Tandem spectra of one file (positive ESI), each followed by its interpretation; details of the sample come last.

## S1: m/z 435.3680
57.0705=72 = C4H9+
59.0498=91 = C3H7O+
69.0705=6 = C5H9+
71.0860=84 = C5H11+
83.0861=5 = C6H11+
85.1013=100 = C6H13+
89.0597=12
99.1169=12 = C7H15+
101.0962=6 = C6H13O+
103.0752=22 = C5H11O2+
117.0909=25 = C6H13O2+
133.0860=7
141.1638=23 = C10H21+
161.1170=13 = C8H17O3+
199.2056=8 = C13H27O+
219.1595=8 = C11H23O4+
239.1486=8 = C10H23O6+
435.3660=12 = precursor
Which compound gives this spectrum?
Ion C24H51O6+, likely [M+H]+ of C24H50O6; structure open. Elutes at 908 s. Collision energy 30.

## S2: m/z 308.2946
55.0548=8 = C4H7+
67.0548=5 = C5H7+
69.0704=11 = C5H9+
72.0448=74 = C3H6NO+
81.0702=8 = C6H9+
83.0857=7 = C6H11+
95.0856=8 = C7H11+
97.1006=3 = C7H13+
100.0757=3
109.1010=4 = C8H13+
114.0916=12 = C6H12NO+
128.1069=11 = C7H14NO+
142.1226=7 = C8H16NO+
156.1383=7 = C9H18NO+
170.1531=5 = C10H20NO+
222.8785=3
308.2947=100 = precursor
Annotation?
Composition C20H38NO+; not identified further. Class: Fatty Acyls. Elutes at 912 s. Collision energy 30.

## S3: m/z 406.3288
57.0705=4 = C4H9+
59.0497=4 = C3H7O+
69.0703=1
71.0860=6 = C5H11+
85.1013=6 = C6H13+
99.1169=1
115.0754=2 = C6H11O2+
117.0909=2 = C6H13O2+
141.1639=1 = C10H21+
360.3235=28 = C22H43NNaO+ loss of CH2O2
360.3696=1
361.3261=3
406.3292=100 = precursor
What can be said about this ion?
Ion C23H45NNaO3+, likely [M+Na]+ of C23H45NO3; structure open. Another ion of the same compound would help confirm this. Elutes at 915 s. Collision energy 30.

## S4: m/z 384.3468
55.0548=8 = C4H7+
57.0705=17 = C4H9+
69.0703=27 = C5H9+
71.0860=12 = C5H11+
81.0701=12 = C6H9+
83.0858=26 = C6H11+
95.0855=14 = C7H11+
97.1012=22 = C7H13+
109.1012=11 = C8H13+
111.1167=11 = C8H15+
121.1011=9 = C9H13+
128.1069=7 = C7H14NO+
135.1165=7 = C10H15+
149.1325=7 = C11H17+
303.3058=7 = C22H39+ loss of CH7NO3
321.3147=13 = C22H41O+ loss of CH5NO2
338.3417=100 = C22H44NO+ loss of CH2O2
339.3462=7
What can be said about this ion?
Ion C23H46NO3+, likely [M+H]+ of C23H45NO3; structure open. Elutes at 915 s. Collision energy 30.

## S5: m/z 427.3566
55.0549=6 = C4H7+
57.0705=6 = C4H9+
69.0704=30 = C5H9+
81.0701=6 = C6H9+
83.0857=12 = C6H11+
95.0855=6 = C7H11+
97.1012=7 = C7H13+
109.1012=4 = C8H13+
137.0961=4
149.0960=8 = C10H13O+
163.1116=6 = C11H15O+
165.0910=100 = C10H13O2+
166.0942=5
177.0910=7 = C11H13O2+
191.1066=8 = C12H15O2+
203.1066=6 = C13H15O2+
205.1224=11 = C13H17O2+
427.3566=25 = precursor
Which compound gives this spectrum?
Composition C29H47O2+; not identified further. Elutes at 915 s. Collision energy 30.

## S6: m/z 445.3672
55.0549=5 = C4H7+
57.0705=5 = C4H9+
69.0704=23 = C5H9+
81.0701=8 = C6H9+
83.0858=13 = C6H11+
95.0855=4 = C7H11+
97.1012=7 = C7H13+
111.1168=4
149.0962=7 = C10H13O+
163.1117=6 = C11H15O+
165.0911=100 = C10H13O2+
166.0946=5
177.0912=7 = C11H13O2+
191.1068=8 = C12H15O2+
203.1068=7 = C13H15O2+
205.1223=15 = C13H17O2+
427.3570=50 = C29H47O2+ loss of H2O
428.3604=8
Annotation?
Composition C29H49O3+; not identified further. Elutes at 916 s. Collision energy 30.

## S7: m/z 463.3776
56.9191=5
57.0703=8 = C4H9+
69.0704=26 = C5H9+
71.0861=6 = C5H11+
81.0699=6 = C6H9+
83.0856=14 = C6H11+
90.9488=5
95.0853=6 = C7H11+
97.1012=8 = C7H13+
163.1117=8 = C11H15O+
165.0909=100 = C10H13O2+
171.1382=10 = C10H19O2+
177.0916=8 = C11H13O2+
205.1228=11 = C13H17O2+
238.2955=5
427.3573=75 = C29H47O2+ loss of 2 H2O
428.3622=22
Best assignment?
Ion C29H51O4+, likely [M+H]+ of C29H50O4; structure open. Elutes at 916 s. Collision energy 30.
Candidates for C29H50O4 [M+H]+, with the chance of each: Cc1c(C)c2c(c(C)c1O)CCC(C)(CCCC(C)CCCC(C)(O)CCCC(C)(C)O)O2: 45%; Cc1c(C)c2c(c(C)c1O)CCC(C)(CCCC(C)CC(O)CC(C)CCCC(C)(C)O)O2: 7%; CC1=C(C)C(=O)C(CCC(C)(O)CCCC(C)CCCC(C)CCCC(C)CO)=C(C)C1=O: 4%; none of these: 44%

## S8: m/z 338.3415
55.0548=10 = C4H7+
57.0705=17 = C4H9+
69.0704=26 = C5H9+
71.0859=15 = C5H11+
81.0700=14 = C6H9+
83.0857=27 = C6H11+
95.0854=14 = C7H11+
97.0647=7 = C6H9O+
97.1011=22 = C7H13+
100.0757=9 = C5H10NO+
109.1013=10 = C8H13+
111.1168=11 = C8H15+
121.1011=8 = C9H13+
135.1166=11 = C10H15+
149.1323=7 = C11H17+
303.3048=11 = C22H39+ loss of H2O + NH3
321.3150=17 = C22H41O+ loss of NH3
338.3416=100 = precursor
Which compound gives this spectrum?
Composition C22H44NO+; not identified further. Elutes at 916 s. Collision energy 30.

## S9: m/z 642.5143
57.0340=14 = C3H5O+
57.0705=63 = C4H9+
59.0497=100 = C3H7O+
69.0704=6 = C5H9+
71.0860=77 = C5H11+
85.1013=75 = C6H13+
87.0441=18 = C4H7O2+
89.0597=41 = C4H9O2+
99.1168=10 = C7H15+
101.0597=8 = C5H9O2+
115.0755=8 = C6H11O2+
117.0909=24 = C6H13O2+
133.0859=14
141.1635=11 = C10H21+
177.1121=10 = C8H17O4+
257.2477=9 = C16H33O2+
625.4850=6
642.5164=23 = precursor
What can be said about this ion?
Ion C33H72NO10+, likely [M+NH4]+ of C33H68O10; structure open. Elutes at 917 s. Collision energy 30.
Candidates for C33H68O10 [M+NH4]+, with the chance of each: CCCCCCCCCCOCC(C)OCC(C)OCC(C)OCC(C)OCC(C)OCCOCCOCCOCCO (in silico): 21%; none of these: 79%

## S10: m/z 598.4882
57.0341=10 = C3H5O+
57.0706=76 = C4H9+
59.0498=100 = C3H7O+
71.0861=91 = C5H11+
83.0858=10 = C6H11+
85.1013=93 = C6H13+
87.0443=14 = C4H7O2+
89.0599=30
99.1167=8 = C7H15+
101.0598=13 = C5H9O2+
117.0908=25 = C6H13O2+
133.0860=21
141.1638=15 = C10H21+
191.1276=14 = C9H19O4+
249.1680=8
257.2469=10 = C16H33O2+
581.4606=15 = C31H65O9+ loss of NH3
598.4921=33 = precursor
What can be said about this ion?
Ion C31H68NO9+, likely [M+NH4]+ of C31H64O9; structure open. Elutes at 919 s. Collision energy 30.
Candidates for C31H64O9 [M+NH4]+, with the chance of each: CCCCCCCCCCOCC(C)OCC(C)OCC(C)OCC(C)OCC(C)OCCOCCOCCO (in silico): 13%; none of these: 87%

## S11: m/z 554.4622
57.0341=8 = C3H5O+
57.0705=77 = C4H9+
59.0498=100 = C3H7O+
69.0704=9 = C5H9+
71.0860=92 = C5H11+
83.0856=8 = C6H11+
85.1014=91 = C6H13+
89.0598=37
99.1166=13 = C7H15+
101.0961=13 = C6H13O+
117.0909=29 = C6H13O2+
141.1638=23 = C10H21+
147.1017=13 = C7H15O3+
205.1434=12 = C10H21O4+
257.2474=16 = C16H33O2+
263.1847=7 = C13H27O5+
537.4362=26 = C29H61O8+ loss of NH3
554.4638=23 = precursor
Annotation?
Ion C29H64NO8+, likely [M+NH4]+ of C29H60O8; structure open. Elutes at 924 s. Collision energy 30.
Candidates for C29H60O8 [M+NH4]+, with the chance of each: CCCCCCCCCCOCC(C)OCC(C)OCC(C)OCC(C)OCC(C)OCCOCCO (in silico): 22%; none of these: 78%

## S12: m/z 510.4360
57.0342=8 = C3H5O+
57.0705=63 = C4H9+
59.0497=100 = C3H7O+
69.0703=7 = C5H9+
71.0860=87 = C5H11+
83.0859=8 = C6H11+
85.1013=89 = C6H13+
99.1168=11 = C7H15+
101.0962=8 = C6H13O+
103.0755=15 = C5H11O2+
117.0909=33 = C6H13O2+
141.1638=21 = C10H21+
161.1175=10 = C8H17O3+
199.2057=8 = C13H27O+
219.1584=6 = C11H23O4+
257.2472=15 = C16H33O2+
493.4085=36 = C27H57O7+ loss of NH3
510.4353=12 = precursor
Annotation?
Ion C27H60NO7+, likely [M+NH4]+ of C27H56O7; structure open. Elutes at 928 s. Collision energy 30.

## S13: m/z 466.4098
54.0036=7
57.0341=9 = C3H5O+
57.0705=48 = C4H9+
59.0497=100 = C3H7O+
67.9885=53 = C3O2+•
71.0860=81 = C5H11+
85.1013=81 = C6H13+
99.1166=14 = C7H15+
117.0908=35 = C6H13O2+
141.1637=19 = C10H21+
152.8936=8
175.1325=8 = C9H19O3+
201.2223=8
257.2461=11
449.3825=42 = C25H53O6+ loss of NH3
What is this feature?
Ion C25H56NO6+, likely [M+NH4]+ of C25H52O6; structure open. Elutes at 936 s. Collision energy 30.
Candidates for C25H52O6 [M+NH4]+, with the chance of each: CCCCCCCCCCOC(C)COC(C)COC(C)COC(C)COC(C)CO: 17%; CCCCCCCCCCOCC(C)OCC(C)OCC(C)OCC(C)OCC(C)O (in silico): 16%; none of these: 67%

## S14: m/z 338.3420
57.0706=27 = C4H9+
69.0705=50 = C5H9+
71.0861=24 = C5H11+
81.0703=27 = C6H9+
83.0858=54 = C6H11+
85.1014=11
95.0858=35 = C7H11+
97.0647=11
97.1014=41 = C7H13+
109.1014=25 = C8H13+
111.1171=18 = C8H15+
121.1010=11 = C9H13+
125.0967=12 = C8H13O+
135.1169=14 = C10H15+
149.1327=15 = C11H17+
303.3063=15
321.3158=23 = C22H41O+ loss of NH3
338.3430=100 = precursor
Which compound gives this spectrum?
Tentative: FA 22:1 amide (C22H43NO, [M+H]+). Elutes at 997 s. Collision energy 30.

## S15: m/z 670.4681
59.0497=5 = C3H7O+
119.0855=100 = C9H11+
120.0887=4
653.4413=11 = C40H61O7+ loss of NH3
Identity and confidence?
Ion formula probably C40H64NO7+. Elutes at 1030 s. Collision energy 30.

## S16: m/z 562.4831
55.0551=28 = C4H7+
67.0546=54 = C5H7+
69.0706=60 = C5H9+
79.0545=51 = C6H7+
81.0701=80 = C6H9+
83.0860=41 = C6H11+
93.0700=78 = C7H9+
95.0855=89 = C7H11+
105.0701=52 = C8H9+
107.0853=73 = C8H11+
109.1012=46 = C8H13+
119.0858=28 = C9H11+
121.1012=68 = C9H13+
135.1170=51 = C10H15+
139.0757=27 = C8H11O2+
283.1913=28 = C16H27O4+
509.4350=38 = C35H57O2+ loss of 2 H2O + NH3
527.4451=100 = C35H59O3+ loss of H2O + NH3
Which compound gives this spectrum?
Ion formula probably C35H64NO4+. Elutes at 1064 s. Collision energy 30.

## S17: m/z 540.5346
57.0705=6 = C4H9+
59.0498=2
60.0597=5
70.0656=5 = C4H8N+
71.0861=4 = C5H11+
85.1013=2
88.0758=11 = C4H10NO+
91.0573=2
102.0913=9 = C5H12NO+
167.0552=2
256.2635=59 = C16H34NO+
257.2659=4
274.2740=3 = C16H36NO2+
301.0598=3
302.0596=2
311.2946=48 = C20H39O2+
312.2973=5
540.5350=100 = precursor
What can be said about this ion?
Composition C34H70NO3+; not identified further. Elutes at 1081 s. Collision energy 30.
Candidates for C34H69NO3 [M+H]+, with the chance of each: 2-[dodecyl(2-hydroxyethyl)amino]ethyl octadecanoate, CCCCCCCCCCCCCCCCCC(=O)OCCN(CCO)CCCCCCCCCCCC: 14%; none of these: 86%

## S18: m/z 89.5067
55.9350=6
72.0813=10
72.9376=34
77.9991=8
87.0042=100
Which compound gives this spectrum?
Unknown. Elutes at 1082 s. Collision energy 30.

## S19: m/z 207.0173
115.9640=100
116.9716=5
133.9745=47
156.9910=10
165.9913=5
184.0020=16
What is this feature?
No annotation. Elutes at 1092 s. Collision energy 30.

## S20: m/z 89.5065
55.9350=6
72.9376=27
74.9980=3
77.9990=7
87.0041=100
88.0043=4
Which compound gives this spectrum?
No confident match or formula. Elutes at 1114 s. Collision energy 30.

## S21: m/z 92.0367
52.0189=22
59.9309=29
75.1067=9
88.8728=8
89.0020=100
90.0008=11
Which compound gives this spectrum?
No annotation. Elutes at 1115 s. Collision energy 30.

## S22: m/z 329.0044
98.9841=100 = C2H4KO2+
116.9944=4
174.9923=21
176.9886=6 = C6H6KN2S+
250.9993=3
252.9967=7
Which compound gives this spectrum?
Ion C10H14KN2O4S2+, likely [M+K]+ of C10H14N2O4S2; structure open. Class: Benzene and substituted derivatives. Elutes at 1117 s. Collision energy 30.

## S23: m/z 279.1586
57.0704=11 = C4H9+
59.0499=5 = C3H7O+
87.0442=5 = C4H7O2+
149.0234=100 = C8H5O3+
150.0269=3
167.0341=3
219.9480=4
255.8810=7
Annotation?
Ion C16H23O4+, likely [M+H]+ of C16H22O4; structure open. Class: Benzene and substituted derivatives. Elutes at 1129 s. Collision energy 30.
Candidates for C16H22O4 [M+H]+, with the chance of each: Dibutyl phthalate, CCCCOC(=O)c1ccccc1C(=O)OCCCC: 30%; Diisobutyl phthalate, CC(C)COC(=O)c1ccccc1C(=O)OCC(C)C: 11%; none of these: 59%

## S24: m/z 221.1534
55.9964=33
57.0705=100 = C4H9+
75.9074=27
83.0857=32 = C6H11+
87.0440=26 = C4H7O2+
95.0861=30 = C7H11+
109.1020=44 = C8H13+
111.0803=79 = C7H11O+
119.0493=51 = C8H7O+
121.0648=64 = C8H9O+
137.0960=39 = C9H13O+ loss of C5H8O
153.0908=47 = C9H13O2+ loss of C5H8
159.8793=29
165.0909=43 = C10H13O2+ loss of C4H8
175.1492=64
193.1588=93 = C13H21O+ loss of CO
221.1523=73 = precursor
Best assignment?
Composition C14H21O2+; not identified further. Elutes at 1197 s. Collision energy 30.

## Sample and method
Mass spectrometer: Thermo Scientific Q Exactive Plus
